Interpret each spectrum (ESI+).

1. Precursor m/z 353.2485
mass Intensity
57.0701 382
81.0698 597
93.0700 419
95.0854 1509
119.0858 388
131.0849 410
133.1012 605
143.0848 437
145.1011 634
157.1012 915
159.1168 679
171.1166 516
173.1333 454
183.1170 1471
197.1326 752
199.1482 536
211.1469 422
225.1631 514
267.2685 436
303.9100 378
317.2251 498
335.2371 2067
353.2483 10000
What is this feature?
Ion formula C24H33O2+; adduct and structure open. Class: Steroids and steroid derivatives. RT = 3.9 min.
Peak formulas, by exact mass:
57.0701 C4H9+
81.0698 C6H9+
93.0700 C7H9+
95.0854 C7H11+
119.0858 C9H11+
131.0849 C10H11+
133.1012 C10H13+
143.0848 C11H11+
145.1011 C11H13+
157.1012 C12H13+
159.1168 C12H15+
171.1166 C13H15+
173.1333 C13H17+
183.1170 C14H15+
197.1326 C15H17+
199.1482 C15H19+
225.1631 C17H21+
317.2251 C24H29+
335.2371 C24H31O+
353.2483 C24H33O2+ precursor

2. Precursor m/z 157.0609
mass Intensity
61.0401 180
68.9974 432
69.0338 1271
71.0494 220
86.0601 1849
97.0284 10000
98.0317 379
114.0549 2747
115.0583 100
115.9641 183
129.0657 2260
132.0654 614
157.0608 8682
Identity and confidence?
Ion formula C6H9N2O3+; adduct and structure open. Class: Diazines. Possibly formed in the source. RT = 4.0 min.
Peak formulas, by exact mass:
68.9974 C3HO2+
69.0338 C4H5O+
86.0601 C4H8NO+
97.0284 C5H5O2+
114.0549 C5H8NO2+
129.0657 C5H9N2O2+
157.0608 C6H9N2O3+ precursor

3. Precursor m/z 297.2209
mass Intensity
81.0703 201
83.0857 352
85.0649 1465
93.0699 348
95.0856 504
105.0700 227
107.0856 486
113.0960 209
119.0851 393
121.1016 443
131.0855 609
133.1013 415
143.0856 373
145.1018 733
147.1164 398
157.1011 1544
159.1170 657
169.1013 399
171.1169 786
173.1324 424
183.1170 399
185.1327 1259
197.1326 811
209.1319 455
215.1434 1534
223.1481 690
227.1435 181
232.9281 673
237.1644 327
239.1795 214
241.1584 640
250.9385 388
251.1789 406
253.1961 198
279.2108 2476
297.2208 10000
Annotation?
Ion formula C21H29O+; adduct and structure open. RT = 4.0 min.
Peak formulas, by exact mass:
81.0703 C6H9+
83.0857 C6H11+
85.0649 C5H9O+
93.0699 C7H9+
95.0856 C7H11+
105.0700 C8H9+
107.0856 C8H11+
113.0960 C7H13O+
119.0851 C9H11+
121.1016 C9H13+
131.0855 C10H11+
133.1013 C10H13+
143.0856 C11H11+
145.1018 C11H13+
147.1164 C11H15+
157.1011 C12H13+
159.1170 C12H15+
169.1013 C13H13+
171.1169 C13H15+
173.1324 C13H17+
183.1170 C14H15+
185.1327 C14H17+
197.1326 C15H17+
209.1319 C16H17+
215.1434 C15H19O+
223.1481 C17H19+
227.1435 C16H19O+
237.1644 C18H21+
239.1795 C18H23+
241.1584 C17H21O+
251.1789 C19H23+
253.1961 C19H25+
279.2108 C21H27+
297.2208 C21H29O+ precursor

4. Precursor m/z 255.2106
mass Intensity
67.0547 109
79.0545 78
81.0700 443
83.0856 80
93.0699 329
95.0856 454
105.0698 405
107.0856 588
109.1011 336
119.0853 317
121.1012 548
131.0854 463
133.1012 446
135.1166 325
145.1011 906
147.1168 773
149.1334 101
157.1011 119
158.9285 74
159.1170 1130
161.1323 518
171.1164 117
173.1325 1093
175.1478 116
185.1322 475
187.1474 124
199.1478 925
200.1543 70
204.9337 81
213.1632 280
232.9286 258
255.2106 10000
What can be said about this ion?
Ion formula C19H27+; adduct and structure open. RT = 4.0 min.
Peak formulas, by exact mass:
67.0547 C5H7+
79.0545 C6H7+
81.0700 C6H9+
83.0856 C6H11+
93.0699 C7H9+
95.0856 C7H11+
105.0698 C8H9+
107.0856 C8H11+
109.1011 C8H13+
119.0853 C9H11+
121.1012 C9H13+
131.0854 C10H11+
133.1012 C10H13+
135.1166 C10H15+
145.1011 C11H13+
147.1168 C11H15+
149.1334 C11H17+
157.1011 C12H13+
159.1170 C12H15+
161.1323 C12H17+
171.1164 C13H15+
173.1325 C13H17+
175.1478 C13H19+
185.1322 C14H17+
187.1474 C14H19+
199.1478 C15H19+
213.1632 C16H21+
255.2106 C19H27+ precursor

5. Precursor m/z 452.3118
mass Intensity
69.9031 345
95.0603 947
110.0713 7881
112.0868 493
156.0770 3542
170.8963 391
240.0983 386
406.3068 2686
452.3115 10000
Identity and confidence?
Likely formula C24H41N3O5 ([M+H]+, ion C24H42N3O5+). Class: Carboxylic acids and derivatives. RT = 4.0 min.
Peak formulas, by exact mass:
95.0603 C5H7N2+
110.0713 C5H8N3+
112.0868 C5H10N3+
156.0770 C6H10N3O2+
240.0983 C10H14N3O4+
406.3068 C23H40N3O3+
452.3115 C24H42N3O5+ precursor
Ranked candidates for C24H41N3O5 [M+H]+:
12% O=C(O)CCCCCCCCCCCCCCCCC(=O)NC(Cc1cnc[nH]1)C(=O)O (in silico)
4% O=C(CCCCCCCC1OC1CCCCCCCCO)NC(Cc1cnc[nH]1)C(=O)O (in silico)
84% none of these

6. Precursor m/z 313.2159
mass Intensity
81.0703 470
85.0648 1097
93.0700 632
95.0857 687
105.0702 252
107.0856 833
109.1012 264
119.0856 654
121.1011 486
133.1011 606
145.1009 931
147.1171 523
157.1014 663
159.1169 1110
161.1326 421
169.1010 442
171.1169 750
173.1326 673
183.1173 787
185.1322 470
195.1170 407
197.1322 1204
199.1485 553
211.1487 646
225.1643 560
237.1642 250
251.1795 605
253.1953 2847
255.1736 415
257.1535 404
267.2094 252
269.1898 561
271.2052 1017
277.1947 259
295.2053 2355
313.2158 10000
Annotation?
Ion formula C21H29O2+; adduct and structure open. Class: Steroids and steroid derivatives. RT = 4.1 min.
Peak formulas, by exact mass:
81.0703 C6H9+
85.0648 C5H9O+
93.0700 C7H9+
95.0857 C7H11+
105.0702 C8H9+
107.0856 C8H11+
109.1012 C8H13+
119.0856 C9H11+
121.1011 C9H13+
133.1011 C10H13+
145.1009 C11H13+
147.1171 C11H15+
157.1014 C12H13+
159.1169 C12H15+
161.1326 C12H17+
169.1010 C13H13+
171.1169 C13H15+
173.1326 C13H17+
183.1173 C14H15+
185.1322 C14H17+
195.1170 C15H15+
197.1322 C15H17+
199.1485 C15H19+
211.1487 C16H19+
225.1643 C17H21+
237.1642 C18H21+
251.1795 C19H23+
253.1953 C19H25+
255.1736 C18H23O+
257.1535 C17H21O2+
269.1898 C19H25O+
271.2052 C19H27O+
277.1947 C21H25+
295.2053 C21H27O+
313.2158 C21H29O2+ precursor

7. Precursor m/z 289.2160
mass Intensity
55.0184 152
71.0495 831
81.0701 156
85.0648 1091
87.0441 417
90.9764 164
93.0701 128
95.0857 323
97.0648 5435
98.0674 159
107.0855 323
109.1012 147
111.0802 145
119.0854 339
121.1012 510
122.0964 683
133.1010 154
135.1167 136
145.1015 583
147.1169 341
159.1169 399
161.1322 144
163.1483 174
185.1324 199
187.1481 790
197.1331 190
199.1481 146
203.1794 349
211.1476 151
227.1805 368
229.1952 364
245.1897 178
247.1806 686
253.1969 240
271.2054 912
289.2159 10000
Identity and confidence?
Ion formula C19H29O2+; adduct and structure open. RT = 4.1 min.
Peak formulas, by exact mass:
71.0495 C4H7O+
85.0648 C5H9O+
87.0441 C4H7O2+
95.0857 C7H11+
97.0648 C6H9O+
107.0855 C8H11+
119.0854 C9H11+
121.1012 C9H13+
145.1015 C11H13+
147.1169 C11H15+
159.1169 C12H15+
187.1481 C14H19+
203.1794 C15H23+
229.1952 C17H25+
271.2054 C19H27O+
289.2159 C19H29O2+ precursor

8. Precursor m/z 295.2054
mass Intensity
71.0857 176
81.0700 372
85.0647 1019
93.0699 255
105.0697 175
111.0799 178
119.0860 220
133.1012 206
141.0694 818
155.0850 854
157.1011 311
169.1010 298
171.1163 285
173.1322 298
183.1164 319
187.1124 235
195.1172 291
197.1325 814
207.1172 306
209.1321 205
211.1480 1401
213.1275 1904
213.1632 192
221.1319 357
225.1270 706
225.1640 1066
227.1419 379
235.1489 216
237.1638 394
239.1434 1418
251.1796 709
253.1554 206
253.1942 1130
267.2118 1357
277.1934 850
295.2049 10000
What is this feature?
Ion formula C21H27O+; adduct and structure open. RT = 4.1 min.
Peak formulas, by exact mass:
71.0857 C5H11+
81.0700 C6H9+
85.0647 C5H9O+
93.0699 C7H9+
105.0697 C8H9+
111.0799 C7H11O+
119.0860 C9H11+
133.1012 C10H13+
141.0694 C11H9+
155.0850 C12H11+
157.1011 C12H13+
169.1010 C13H13+
171.1163 C13H15+
173.1322 C13H17+
183.1164 C14H15+
187.1124 C13H15O+
195.1172 C15H15+
197.1325 C15H17+
207.1172 C16H15+
209.1321 C16H17+
211.1480 C16H19+
213.1275 C15H17O+
213.1632 C16H21+
221.1319 C17H17+
225.1270 C16H17O+
225.1640 C17H21+
235.1489 C18H19+
237.1638 C18H21+
239.1434 C17H19O+
251.1796 C19H23+
253.1942 C19H25+
267.2118 C20H27+
295.2049 C21H27O+ precursor

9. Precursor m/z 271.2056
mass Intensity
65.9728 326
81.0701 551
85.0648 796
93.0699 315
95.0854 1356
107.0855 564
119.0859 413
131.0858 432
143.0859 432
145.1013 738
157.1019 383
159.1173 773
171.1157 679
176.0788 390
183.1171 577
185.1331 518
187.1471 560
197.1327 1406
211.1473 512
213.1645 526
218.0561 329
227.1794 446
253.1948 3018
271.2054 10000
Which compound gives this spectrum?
Ion formula C19H27O+; adduct and structure open. Class: Steroids and steroid derivatives. RT = 4.1 min.
Peak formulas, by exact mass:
81.0701 C6H9+
85.0648 C5H9O+
93.0699 C7H9+
95.0854 C7H11+
107.0855 C8H11+
119.0859 C9H11+
131.0858 C10H11+
143.0859 C11H11+
145.1013 C11H13+
157.1019 C12H13+
159.1173 C12H15+
183.1171 C14H15+
185.1331 C14H17+
197.1327 C15H17+
211.1473 C16H19+
213.1645 C16H21+
227.1794 C17H23+
253.1948 C19H25+
271.2054 C19H27O+ precursor

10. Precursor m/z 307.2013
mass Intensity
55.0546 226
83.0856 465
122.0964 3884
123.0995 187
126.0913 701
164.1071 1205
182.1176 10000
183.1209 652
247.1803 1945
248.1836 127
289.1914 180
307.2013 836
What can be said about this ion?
Best ion formula, uncertain: C17H27N2O3+. RT = 4.1 min.
Peak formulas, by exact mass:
83.0856 C6H11+
122.0964 C8H12N+
126.0913 C7H12NO+
164.1071 C10H14NO+
182.1176 C10H16NO2+
247.1803 C15H23N2O+
307.2013 C17H27N2O3+ precursor

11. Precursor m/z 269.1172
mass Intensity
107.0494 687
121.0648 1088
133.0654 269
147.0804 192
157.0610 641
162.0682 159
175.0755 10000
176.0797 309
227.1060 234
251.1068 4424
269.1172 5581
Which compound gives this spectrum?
Ion formula C17H17O3+; adduct and structure open. RT = 4.1 min.
Peak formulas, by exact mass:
107.0494 C7H7O+
121.0648 C8H9O+
175.0755 C11H11O2+
251.1068 C17H15O2+
269.1172 C17H17O3+ precursor
Ranked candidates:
29% Diphenolic acid, CC(CCC(=O)O)(c1ccc(O)cc1)c1ccc(O)cc1 as [M+H-H2O]+
6% CC(=O)C(=Cc1ccc(O)cc1)Cc1ccc(O)cc1 as [M+H]+
65% none of these

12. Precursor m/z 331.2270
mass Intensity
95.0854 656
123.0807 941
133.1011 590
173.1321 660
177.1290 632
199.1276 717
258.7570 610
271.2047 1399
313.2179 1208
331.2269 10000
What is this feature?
Ion formula C21H31O3+; adduct and structure open. RT = 4.1 min.
Peak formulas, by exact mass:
95.0854 C7H11+
123.0807 C8H11O+
133.1011 C10H13+
173.1321 C13H17+
271.2047 C19H27O+
331.2269 C21H31O3+ precursor
Ranked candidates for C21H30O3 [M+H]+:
16% 16,17-Epoxypregnenolone, CC(=O)C12OC1CC1C3CC=C4CC(O)CCC4(C)C3CCC12C
11% 19-Hydroxyprogesterone, CC(=O)C1CCC2C3CCC4=CC(=O)CCC4(CO)C3CCC12C
10% CC12CCC(=O)CC1CCC1C2CCC2(C)C1CC1CC(=O)OC12
63% none of these

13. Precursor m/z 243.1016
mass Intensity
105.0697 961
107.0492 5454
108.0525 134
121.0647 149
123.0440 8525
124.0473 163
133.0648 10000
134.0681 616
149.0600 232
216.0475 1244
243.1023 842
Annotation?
C15H14O3, seen as [M+H]+. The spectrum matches Equol, Oc1ccc2c(c1)OCC(c1ccc(O)cc1)C2 (MSI level 2). Compound class: Isoflavonoids. RT = 4.2 min.
Peak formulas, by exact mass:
105.0697 C8H9+
107.0492 C7H7O+ hydroxybenzyl
121.0647 C8H9O+
123.0440 C7H7O2+
133.0648 C9H9O+
149.0600 C9H9O2+
243.1023 C15H15O3+ precursor

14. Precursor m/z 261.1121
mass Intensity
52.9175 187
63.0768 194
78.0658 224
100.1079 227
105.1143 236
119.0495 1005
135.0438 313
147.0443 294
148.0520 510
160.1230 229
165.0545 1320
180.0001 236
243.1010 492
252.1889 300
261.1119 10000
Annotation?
Ion formula C15H17O4+; adduct and structure open. RT = 4.2 min.
Peak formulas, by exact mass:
119.0495 C8H7O+
135.0438 C8H7O2+
147.0443 C9H7O2+
148.0520 C9H8O2+•
165.0545 C9H9O3+
243.1010 C15H15O3+
261.1119 C15H17O4+ precursor

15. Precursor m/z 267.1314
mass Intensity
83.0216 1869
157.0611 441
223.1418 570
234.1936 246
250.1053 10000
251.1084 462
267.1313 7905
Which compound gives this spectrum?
Likely formula C11H20N2O4 ([M+Na]+, ion C11H20N2NaO4+). RT = 4.2 min.
Peak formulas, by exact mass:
157.0611 C6H9N2O3+
223.1418 C10H20N2NaO2+
250.1053 C11H17NNaO4+
267.1313 C11H20N2NaO4+ precursor
Ranked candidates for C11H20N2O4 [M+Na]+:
25% 2-(carbamoylcarbamoyl)-2-ethyl-3-methylhexanoic acid, CCCC(C)C(CC)(C(=O)O)C(=O)NC(N)=O
75% none of these

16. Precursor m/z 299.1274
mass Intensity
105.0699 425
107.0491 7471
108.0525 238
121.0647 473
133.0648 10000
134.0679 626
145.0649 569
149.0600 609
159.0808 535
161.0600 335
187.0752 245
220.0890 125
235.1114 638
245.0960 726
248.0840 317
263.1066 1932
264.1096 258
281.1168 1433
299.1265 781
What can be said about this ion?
Enterolactone, C18H18O4, [M+H]+, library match (level 2). SMILES O=C1OCC(Cc2cccc(O)c2)C1Cc1cccc(O)c1. RT = 4.2 min.
Peak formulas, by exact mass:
105.0699 C8H9+
107.0491 C7H7O+
121.0647 C8H9O+
133.0648 C9H9O+
145.0649 C10H9O+
149.0600 C9H9O2+
159.0808 C11H11O+
161.0600 C10H9O2+
187.0752 C12H11O2+
235.1114 C17H15O+
245.0960 C18H13O+
263.1066 C18H15O2+
281.1168 C18H17O3+
299.1265 C18H19O4+ precursor

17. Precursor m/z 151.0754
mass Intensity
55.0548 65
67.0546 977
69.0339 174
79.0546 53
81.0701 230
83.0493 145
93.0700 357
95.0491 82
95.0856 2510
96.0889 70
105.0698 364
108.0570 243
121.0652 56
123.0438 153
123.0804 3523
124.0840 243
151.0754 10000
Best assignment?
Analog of 4-Methylcatechol (Cc1ccc(O)c(O)c1); mass difference +26.0157, +C2H2. Formula C9H10O2, [M+H]+. Suggests C2H2 more (two carbons and a double bond). The formula is firmer than the structure. RT = 4.2 min.
Peak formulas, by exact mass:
55.0548 C4H7+
67.0546 C5H7+
69.0339 C4H5O+
79.0546 C6H7+
81.0701 C6H9+
83.0493 C5H7O+
93.0700 C7H9+
95.0491 C6H7O+
95.0856 C7H11+
105.0698 C8H9+
121.0652 C8H9O+
123.0804 C8H11O+
151.0754 C9H11O2+ precursor

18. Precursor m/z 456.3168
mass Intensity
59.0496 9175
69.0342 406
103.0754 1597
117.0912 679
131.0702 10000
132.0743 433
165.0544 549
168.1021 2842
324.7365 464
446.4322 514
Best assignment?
Ion formula C21H46NO9+; adduct and structure open. RT = 4.2 min.
Peak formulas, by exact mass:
59.0496 C3H7O+
69.0342 C4H5O+
103.0754 C5H11O2+
117.0912 C6H13O2+
131.0702 C6H11O3+
165.0544 C9H9O3+
168.1021 C9H14NO2+

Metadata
Sample origin: Rattus
Instrument: Q Exactive
Study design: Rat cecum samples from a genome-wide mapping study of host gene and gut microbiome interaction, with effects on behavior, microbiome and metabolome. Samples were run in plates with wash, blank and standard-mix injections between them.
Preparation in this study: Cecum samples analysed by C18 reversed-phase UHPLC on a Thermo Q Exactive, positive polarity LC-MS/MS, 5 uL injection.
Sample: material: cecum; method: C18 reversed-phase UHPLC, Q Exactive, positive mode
Project: SEED - Rat Cecum
Tags: SEED, CMI, rat, cecum
